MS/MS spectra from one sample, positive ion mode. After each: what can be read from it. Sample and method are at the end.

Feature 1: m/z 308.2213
over 25%	290.211 [C18H28NO2+] 86.060 [C4H8NO+] 308.221 [precursor] 205.158 [C14H21O+] 163.148 [C12H19+]
5 to 25%	95.085 [C7H11+] 121.101 112.075 [C6H10NO+] 81.070 [C6H9+] 98.060 [C5H8NO+] 107.085 [C8H11+] 177.163 [C13H21+] 67.054 [C5H7+] 93.070 [C7H9+] 291.215 69.070 [C5H9+] 248.200 [C16H26NO+] 138.091 [C8H12NO+] 126.091 [C7H12NO+] 135.117 [C10H15+] 156.065 [C7H10NO3+] 109.101 [C8H13+] 262.216 [C17H28NO+] 187.148 [C14H19+] 83.085 [C6H11+]
up to 5%	79.054 [C6H7+] 223.169 [C14H23O2+]
Interpretation: The ion is C18H30NO3+. tR 6.3 min.

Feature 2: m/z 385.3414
over 25%	84.081 [C5H10N+] 385.341 [precursor]
5 to 25%	130.086 [C6H12NO2+] 322.309 [C21H40NO+] 147.112 [C6H15N2O2+]
Interpretation: Likely formula C22H44N2O3 ([M+H]+, ion C22H45N2O3+). tR 6.4 min.
Candidates for C22H44N2O3 [M+H]+, with the chance of each: 2-amino-6-(hexadecanoylamino)hexanoic acid, CCCCCCCCCCCCCCCC(=O)NCCCCC(N)C(=O)O: 0.18; Lys-C16:0, CCCCCCCCCCCCCCCC(=O)NC(CCCCN)C(=O)O: 0.12; something else: 0.70

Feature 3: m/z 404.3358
over 25%	404.336 [precursor] 146.081 [C6H12NO3+] 86.060 [C4H8NO+]
5 to 25%	88.076 [C4H10NO+] 386.325 [C22H44NO4+] 104.070 [C4H10NO2+] 116.070 [C5H10NO2+] 326.305 [C20H40NO2+] 203.070 58.065 [C3H8N+] 368.315 [C22H42NO3+] 306.279 [C20H36NO+] 308.294 [C20H38NO+]
up to 5%	95.085 [C7H11+] 100.076 [C5H10NO+] 344.315 [C20H42NO3+] 338.305 [C21H40NO2+] 296.294 [C19H38NO+] 81.070 [C6H9+] 118.086 [C5H12NO2+] 60.045 [C2H6NO+] 282.279 [C18H36NO+] 83.085 [C6H11+]
Interpretation: The ion is C22H46NO5+. tR 6.4 min.

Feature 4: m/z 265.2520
over 25%	265.252 [precursor] 121.101 95.085 [C7H11+] 247.242 [C18H31+] 135.117 [C10H15+] 83.085 [C6H11+] 81.070 [C6H9+] 69.070 [C5H9+] 97.101 [C7H13+]
5 to 25%	109.101 [C8H13+] 67.054 [C5H7+] 149.132 [C11H17+] 111.117 [C8H15+] 57.070 [C4H9+] 107.085 [C8H11+] 55.054 [C4H7+] 93.070 [C7H9+] 123.117 [C9H15+] 97.065 [C6H9O+] 71.085 [C5H11+] 111.080 [C7H11O+] 163.148 [C12H19+] 79.054 [C6H7+] 151.148 [C11H19+] 85.101 [C6H13+] 165.163 [C12H21+]
up to 5%	137.132 [C10H17+] 248.245 125.132 [C9H17+] 177.163 [C13H21+] 85.065 [C5H9O+] 71.049 [C4H7O+] 125.096 [C8H13O+] 191.179 [C14H23+] 139.111 [C9H15O+] 99.080 [C6H11O+]
Interpretation: The ion is C18H33O+. tR 6.4 min.

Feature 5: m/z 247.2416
over 25%	247.242 [precursor] 121.101 135.117 [C10H15+]
5 to 25%	95.085 [C7H11+] 107.085 [C8H11+] 81.070 [C6H9+] 149.132 [C11H17+] 93.070 [C7H9+] 67.054 [C5H7+] 109.101 [C8H13+] 79.054 [C6H7+] 163.148 [C12H19+] 83.085 [C6H11+] 69.070 [C5H9+] 123.117 [C9H15+] 165.164 [C12H21+]
up to 5%	177.163 [C13H21+] 151.148 [C11H19+] 97.101 [C7H13+] 191.179 [C14H23+] 137.132 [C10H17+] 122.104
Interpretation: The ion is C18H31+. tR 6.4 min.

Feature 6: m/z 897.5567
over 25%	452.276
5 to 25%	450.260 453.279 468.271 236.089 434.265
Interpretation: Unassigned. tR 6.4 min.

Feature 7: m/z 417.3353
over 25%	399.325 [C27H43O2+] 182.117 99.080 [C6H11O+] 271.205 [C19H27O+] 200.091 398.268 81.070 [C6H9+] 217.158 [C15H21O+] 380.258 253.195 417.335 [precursor] 159.117 [C12H15+] 156.102 399.272 109.101 [C8H13+] 133.101 [C10H13+] 255.210 [C19H27+] 147.117 [C11H15+] 95.085 [C7H11+] 381.314 [C27H41O+]
5 to 25%	157.101 [C12H13+] 145.101 [C11H13+] 119.085 [C9H11+] 161.132 [C12H17+] 121.101 199.148 [C15H19+] 381.261 107.085 [C8H11+] 400.328 370.273 134.096 187.148 [C14H19+] 210.148 183.120 213.164 [C16H21+] 173.132 [C13H17+]
Interpretation: The ion is C27H45O3+. tR 6.4 min.

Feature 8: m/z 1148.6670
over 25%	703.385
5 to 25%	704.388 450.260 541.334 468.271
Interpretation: Unknown. tR 6.5 min.

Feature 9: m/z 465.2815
over 25%	465.281 [precursor]
5 to 25%	403.281 [C23H40NaO4+] 363.250 [C20H36NaO4+]
up to 5%	447.270 [C24H40NaO6+] 404.284 421.293 [C23H42NaO5+]
Interpretation: Likely formula C24H42O7 ([M+Na]+, ion C24H42NaO7+). tR 6.5 min.

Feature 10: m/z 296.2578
over 25%	62.060 [C2H8NO+] 279.231 [C18H31O2+] 81.070 [C6H9+] 296.258 [precursor]
5 to 25%	95.085 [C7H11+] 141.127 [C9H17O+] 67.054 [C5H7+] 71.085 [C5H11+] 57.070 [C4H9+] 109.101 [C8H13+] 121.101 123.117 [C9H15+] 69.070 [C5H9+] 261.221 [C18H29O+] 135.117 [C10H15+] 183.138 [C11H19O2+] 113.096 [C7H13O+] 93.070 [C7H9+] 83.085 [C6H11+] 99.080 [C6H11O+] 147.117 [C11H15+] 133.101 [C10H13+] 107.085 [C8H11+] 97.101 [C7H13+] 149.132 [C11H17+] 278.248 [C18H32NO+] 85.101 [C6H13+]
up to 5%	139.111 [C9H15O+] 137.132 [C10H17+]
Interpretation: Lipid: NAE 16:2 (C18H33NO2, [M+H]+). Double-bond position and branching are not determined. tR 6.5 min.

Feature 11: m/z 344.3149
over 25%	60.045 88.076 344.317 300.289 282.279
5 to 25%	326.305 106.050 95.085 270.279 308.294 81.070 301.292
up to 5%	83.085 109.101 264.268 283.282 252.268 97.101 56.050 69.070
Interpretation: Not annotated. tR 6.5 min.

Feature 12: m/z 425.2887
over 25%	95.085 [C7H11+] 81.070 [C6H9+] 109.101 [C8H13+] 67.054 [C5H7+] 97.028 [C5H5O2+] 135.117 [C10H15+] 121.101 389.268 [C24H37O4+] 107.085 [C8H11+] 93.070 [C7H9+] 127.039 [C6H7O3+]
5 to 25%	371.257 [C24H35O3+] 123.117 [C9H15+] 115.039 [C5H7O3+] 408.250 139.039 [C7H7O3+] 149.132 [C11H17+] 83.085 [C6H11+] 69.070 [C5H9+] 105.070 [C8H9+] 119.085 [C9H11+] 145.101 [C11H13+] 111.044 [C6H7O2+] 133.101 [C10H13+] 79.054 [C6H7+] 131.085 [C10H11+] 147.117 [C11H15+] 407.282 159.117 [C12H15+] 163.148 [C12H19+] 81.033 [C5H5O+] 95.049 [C6H7O+] 97.101 [C7H13+] 113.023 [C5H5O3+] 365.246 153.054 [C8H9O3+]
Interpretation: The ion is C24H41O6+. tR 6.5 min.

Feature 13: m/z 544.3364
over 25%	146.981 [C2H5NaO4P+] 485.263 [C23H43NaO7P+] 544.336 [precursor] 86.096 [C5H12N+] 339.288 [C21H39O3+]
5 to 25%	486.266 83.085 [C6H11+] 69.070 [C5H9+] 95.085 [C7H11+]
up to 5%	81.070 [C6H9+] 97.101 [C7H13+] 340.292
Interpretation: [M+Na]+ of LPC 18:1, C26H52NO7P. tR 6.5 min.

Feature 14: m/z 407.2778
over 25%	95.085 [C7H11+] 81.070 [C6H9+] 109.101 [C8H13+] 407.280 [precursor] 67.054 [C5H7+] 389.268 [C24H37O4+] 121.101 135.117 [C10H15+] 371.257 [C24H35O3+] 93.070 [C7H9+]
5 to 25%	107.085 [C8H11+] 127.039 [C6H7O3+] 123.117 [C9H15+] 149.132 [C11H17+] 139.039 [C7H7O3+] 115.039 [C5H7O3+] 97.028 [C5H5O2+] 81.033 [C5H5O+] 69.070 [C5H9+] 155.034 [C7H7O4+] 111.044 [C6H7O2+] 95.049 [C6H7O+] 119.085 [C9H11+] 83.085 [C6H11+] 353.247 [C24H33O2+] 105.070 [C8H9+] 133.101 [C10H13+] 79.054 [C6H7+] 147.117 [C11H15+] 145.101 [C11H13+] 97.101 [C7H13+] 153.054 [C8H9O3+] 83.049 [C5H7O+] 154.049 131.085 [C10H11+] 113.023 [C5H5O3+]
Interpretation: Best ion formula, uncertain: C24H39O5+. tR 6.5 min.

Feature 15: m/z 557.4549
over 25%	557.455 [precursor]
5 to 25%	81.070 [C6H9+] 95.085 [C7H11+] 119.085 [C9H11+] 67.054 [C5H7+] 69.070 [C5H9+] 539.446 [C36H59O3+] 109.101 [C8H13+] 161.132 [C12H17+] 105.070 [C8H9+] 175.148 [C13H19+] 521.435 [C36H57O2+] 83.085 [C6H11+] 133.101 [C10H13+] 145.101 [C11H13+] 97.101 [C7H13+] 131.085 [C10H11+] 93.070 [C7H9+] 123.117 [C9H15+] 147.116 [C11H15+]
up to 5%	107.085 [C8H11+] 187.148 [C14H19+] 55.055 [C4H7+] 121.101 173.132 [C13H17+] 317.247 [C21H33O2+] 279.232 [C18H31O2+] 201.163 [C15H21+] 135.117 [C10H15+] 137.132 [C10H17+] 189.164 [C14H21+] 159.117 [C12H15+] 149.132 [C11H17+] 303.231 [C20H31O2+] 197.132 [C15H17+] 231.210 [C17H27+]
Interpretation: The ion is C36H61O4+. Class: Fatty Acyls. tR 6.5 min.

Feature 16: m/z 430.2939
over 25%	214.107 [C10H16NO4+] 412.284 [C26H38NO3+] 170.117 [C9H16NO2+ (*c1c(O)c(C(C)CC)n(C)c1O)]
5 to 25%	430.296 [precursor] 413.288 182.117 [C10H16NO2+] 411.288 161.132 [C12H17+] 394.273 [C26H36NO2+] 358.237 [C22H32NO3+ (*C1C=CC2CC(C)CC(C)C2C1C(=O)c1c(O)c(C(C)CC)n(C)c1O)] 340.226 [C22H30NO2+] 215.110 316.227 [C20H30NO2+] 196.096 [C10H14NO3+ (*C(=O)c1c(O)c(C(C)CC)n(C)c1O)] 163.148 [C12H19+] 388.284 [C24H38NO3+] 231.174 [C16H23O+] 105.070 [C8H9+] 196.133 [C11H18NO2+] 271.205 213.163 [C16H21+] 269.190 261.184 [C17H25O2+ (*C(=O)C1C2C(C)CC(C)CC2C=CC1C1(C)OC1C)]
up to 5%	119.085 [C9H11+] 225.163 [C17H21+] 95.085 [C7H11+] 145.101 [C11H13+] 107.085 [C8H11+]
Interpretation: C26H39NO4, [M+H]+, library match (level 2). SMILES C1C(C)CC(C)C2C1C=CC(C1(C)OC1C)C2C(=O)c1c(O)c(C(C)CC)n(C)c1O. tR 6.5 min.

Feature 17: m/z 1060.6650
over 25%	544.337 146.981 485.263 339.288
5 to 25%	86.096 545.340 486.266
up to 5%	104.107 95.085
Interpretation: Unassigned. tR 6.5 min.

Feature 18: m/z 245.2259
over 25%	245.226 [precursor]
5 to 25%	161.132 [C12H17+] 133.101 [C10H13+] 121.101 175.148 [C13H19+] 147.117 [C11H15+] 95.085 [C7H11+] 163.148 [C12H19+] 81.070 [C6H9+] 119.085 [C9H11+] 149.132 [C11H17+] 93.070 [C7H9+] 107.085 [C8H11+] 135.117 [C10H15+] 67.054 [C5H7+] 109.101 [C8H13+] 91.054 [C7H7+] 189.163 [C14H21+] 105.070 [C8H9+]
up to 5%	123.117 [C9H15+] 69.070 [C5H9+] 79.054 [C6H7+] 137.132 [C10H17+] 83.085 [C6H11+] 177.163 [C13H21+] 57.070 [C4H9+] 203.179 [C15H23+] 151.148 [C11H19+] 217.195 [C16H25+] 55.054 [C4H7+] 71.085 [C5H11+] 97.101 [C7H13+] 162.135 85.101 [C6H13+]
Interpretation: The ion is C18H29+. tR 6.6 min.

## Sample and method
Organism or sample type: Alternaria
MS platform: Q Exactive
Preparation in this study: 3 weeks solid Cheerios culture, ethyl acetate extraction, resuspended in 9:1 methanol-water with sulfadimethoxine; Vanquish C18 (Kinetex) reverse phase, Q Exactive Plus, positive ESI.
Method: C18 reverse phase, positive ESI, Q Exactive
Extract: ethyl acetate
Time: 3 weeks
Material: fungal culture extract
Dataset: Chemical and Genetic Fungal Diversity
